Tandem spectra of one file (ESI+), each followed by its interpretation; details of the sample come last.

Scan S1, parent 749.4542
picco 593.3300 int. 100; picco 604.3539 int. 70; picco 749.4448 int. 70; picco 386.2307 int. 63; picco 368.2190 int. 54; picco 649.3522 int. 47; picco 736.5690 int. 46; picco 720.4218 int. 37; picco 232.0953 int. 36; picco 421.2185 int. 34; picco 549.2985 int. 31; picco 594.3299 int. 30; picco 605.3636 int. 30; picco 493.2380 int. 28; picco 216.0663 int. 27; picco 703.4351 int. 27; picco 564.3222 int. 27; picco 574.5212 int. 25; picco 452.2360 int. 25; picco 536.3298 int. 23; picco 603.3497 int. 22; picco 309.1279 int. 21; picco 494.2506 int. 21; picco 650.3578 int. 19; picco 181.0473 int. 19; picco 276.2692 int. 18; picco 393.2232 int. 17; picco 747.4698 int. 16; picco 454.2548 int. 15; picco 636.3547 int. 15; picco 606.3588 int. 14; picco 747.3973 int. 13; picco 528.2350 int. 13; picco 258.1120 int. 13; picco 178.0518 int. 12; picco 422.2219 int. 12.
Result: Not annotated. Eluted at 10.6 min.

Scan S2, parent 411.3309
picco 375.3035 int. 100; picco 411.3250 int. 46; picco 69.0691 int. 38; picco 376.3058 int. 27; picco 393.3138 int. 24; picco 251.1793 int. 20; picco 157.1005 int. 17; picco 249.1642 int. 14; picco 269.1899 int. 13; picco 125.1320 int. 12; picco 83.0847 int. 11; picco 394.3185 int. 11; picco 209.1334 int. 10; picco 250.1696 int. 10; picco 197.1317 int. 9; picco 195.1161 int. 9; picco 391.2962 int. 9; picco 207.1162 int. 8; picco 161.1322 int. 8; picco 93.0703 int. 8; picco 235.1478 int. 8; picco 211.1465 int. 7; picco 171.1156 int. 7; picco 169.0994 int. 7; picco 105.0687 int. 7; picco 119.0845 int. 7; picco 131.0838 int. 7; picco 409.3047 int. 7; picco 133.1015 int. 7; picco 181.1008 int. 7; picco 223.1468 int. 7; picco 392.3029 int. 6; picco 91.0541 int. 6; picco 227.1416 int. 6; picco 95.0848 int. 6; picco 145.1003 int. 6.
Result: Composition C28H43O2+; not identified further. Eluted at 10.6 min.
Assigned peaks: 69.0691 C5H9+; 83.0847 C6H11+; 91.0541 C7H7+; 93.0703 C7H9+; 95.0848 C7H11+; 105.0687 C8H9+; 119.0845 C9H11+; 125.1320 C9H17+; 145.1003 C11H13+; 157.1005 C12H13+; 161.1322 C12H17+; 171.1156 C13H15+; 181.1008 C14H13+; 195.1161 C15H15+; 197.1317 C15H17+; 207.1162 C16H15+; 209.1334 C16H17+; 211.1465 C16H19+; 223.1468 C17H19+; 227.1416 C16H19O+; 251.1793 C19H23+; 269.1899 C19H25O+; 375.3035 C28H39+ (2 H2O lost); 393.3138 C28H41O+ (H2O lost); 411.3250 C28H43O2+ precursor

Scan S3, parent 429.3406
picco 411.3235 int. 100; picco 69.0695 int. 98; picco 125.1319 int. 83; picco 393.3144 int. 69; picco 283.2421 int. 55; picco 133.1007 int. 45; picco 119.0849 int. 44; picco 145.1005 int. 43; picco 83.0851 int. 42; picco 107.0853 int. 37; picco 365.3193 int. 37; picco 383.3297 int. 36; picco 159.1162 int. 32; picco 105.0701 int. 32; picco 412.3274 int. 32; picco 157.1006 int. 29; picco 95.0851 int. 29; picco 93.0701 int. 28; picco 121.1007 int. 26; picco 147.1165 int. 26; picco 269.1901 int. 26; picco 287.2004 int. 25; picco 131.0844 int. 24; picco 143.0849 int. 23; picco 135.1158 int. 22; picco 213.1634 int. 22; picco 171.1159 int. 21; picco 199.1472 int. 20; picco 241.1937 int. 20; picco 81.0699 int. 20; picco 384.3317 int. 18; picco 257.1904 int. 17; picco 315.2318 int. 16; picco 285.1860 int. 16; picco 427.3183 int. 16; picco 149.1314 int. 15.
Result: Composition C28H45O3+; not identified further. Eluted at 10.7 min.
Structure candidates for C28H44O3 [M+H]+, most likely first: Ergosterol peroxide, CC(C)C(C)C=CC(C)C1CCC2C1(C)CCC1C23C=CC2(CC(O)CCC12C)OO3 (6%); 3beta,5alpha-dihydroxyergosta-7,22-dien-6-one, CC(C)C(C)C=CC(C)C1CCC2C3=CC(=O)C4(O)CC(O)CCC4(C)C3CCC21C (5%); something else (89%)
Assigned peaks: 69.0695 C5H9+; 81.0699 C6H9+; 83.0851 C6H11+; 93.0701 C7H9+; 95.0851 C7H11+; 105.0701 C8H9+; 107.0853 C8H11+; 119.0849 C9H11+; 125.1319 C9H17+; 131.0844 C10H11+; 135.1158 C10H15+; 143.0849 C11H11+; 145.1005 C11H13+; 147.1165 C11H15+; 149.1314 C11H17+; 157.1006 C12H13+; 159.1162 C12H15+; 171.1159 C13H15+; 199.1472 C15H19+; 213.1634 C16H21+; 241.1937 C18H25+; 257.1904 C18H25O+; 269.1901 C19H25O+; 283.2421 C21H31+; 285.1860 C19H25O2+; 287.2004 C19H27O2+; 315.2318 C21H31O2+; 365.3193 C27H41+ (CH2O2 + H2O lost); 383.3297 C27H43O+ (CH2O2 lost); 393.3144 C28H41O+ (2 H2O lost); 411.3235 C28H43O2+ (H2O lost)

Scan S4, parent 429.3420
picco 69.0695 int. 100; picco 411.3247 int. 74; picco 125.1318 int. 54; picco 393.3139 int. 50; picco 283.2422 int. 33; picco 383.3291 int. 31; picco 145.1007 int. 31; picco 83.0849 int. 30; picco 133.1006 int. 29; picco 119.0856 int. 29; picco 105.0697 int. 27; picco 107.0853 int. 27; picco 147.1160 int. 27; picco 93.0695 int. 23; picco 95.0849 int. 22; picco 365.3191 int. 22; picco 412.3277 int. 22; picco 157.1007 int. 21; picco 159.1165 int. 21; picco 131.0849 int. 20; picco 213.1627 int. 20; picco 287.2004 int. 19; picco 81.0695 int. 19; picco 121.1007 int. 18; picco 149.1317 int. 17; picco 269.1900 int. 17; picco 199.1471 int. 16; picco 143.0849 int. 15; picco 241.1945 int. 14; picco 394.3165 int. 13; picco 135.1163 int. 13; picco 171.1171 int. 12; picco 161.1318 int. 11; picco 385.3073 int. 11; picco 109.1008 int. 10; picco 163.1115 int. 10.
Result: Composition C28H45O3+; not identified further. Eluted at 10.9 min.
Structure candidates for C28H44O3 [M+H]+, most likely first: Ergosterol peroxide, CC(C)C(C)C=CC(C)C1CCC2C1(C)CCC1C23C=CC2(CC(O)CCC12C)OO3 (6%); 3beta,5alpha-dihydroxyergosta-7,22-dien-6-one, CC(C)C(C)C=CC(C)C1CCC2C3=CC(=O)C4(O)CC(O)CCC4(C)C3CCC21C (5%); something else (89%)
Assigned peaks: 69.0695 C5H9+; 81.0695 C6H9+; 83.0849 C6H11+; 93.0695 C7H9+; 95.0849 C7H11+; 105.0697 C8H9+; 107.0853 C8H11+; 109.1008 C8H13+; 119.0856 C9H11+; 125.1318 C9H17+; 131.0849 C10H11+; 135.1163 C10H15+; 143.0849 C11H11+; 145.1007 C11H13+; 147.1160 C11H15+; 149.1317 C11H17+; 157.1007 C12H13+; 159.1165 C12H15+; 161.1318 C12H17+; 163.1115 C11H15O+; 171.1171 C13H15+; 199.1471 C15H19+; 213.1627 C16H21+; 241.1945 C18H25+; 269.1900 C19H25O+; 283.2422 C21H31+; 287.2004 C19H27O2+; 365.3191 C27H41+ (CH2O2 + H2O lost); 383.3291 C27H43O+ (CH2O2 lost); 385.3073 C26H41O2+ (C2H4O lost); 393.3139 C28H41O+ (2 H2O lost); 411.3247 C28H43O2+ (H2O lost)

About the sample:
Organism or sample type: Stachybotrys
Acquired on: Xevo G2 Q-Tof
Study design: Saprobic Stachybotrys fungi isolated from semi-arid regions of Brazil were cultured with different additives, likely to induce spirolactam/spirolactone metabolites. Each treatment has a matching blank (medium) sample.
Treatment: SAHA (HDAC inhibitor)
Project: Stachybotrys at
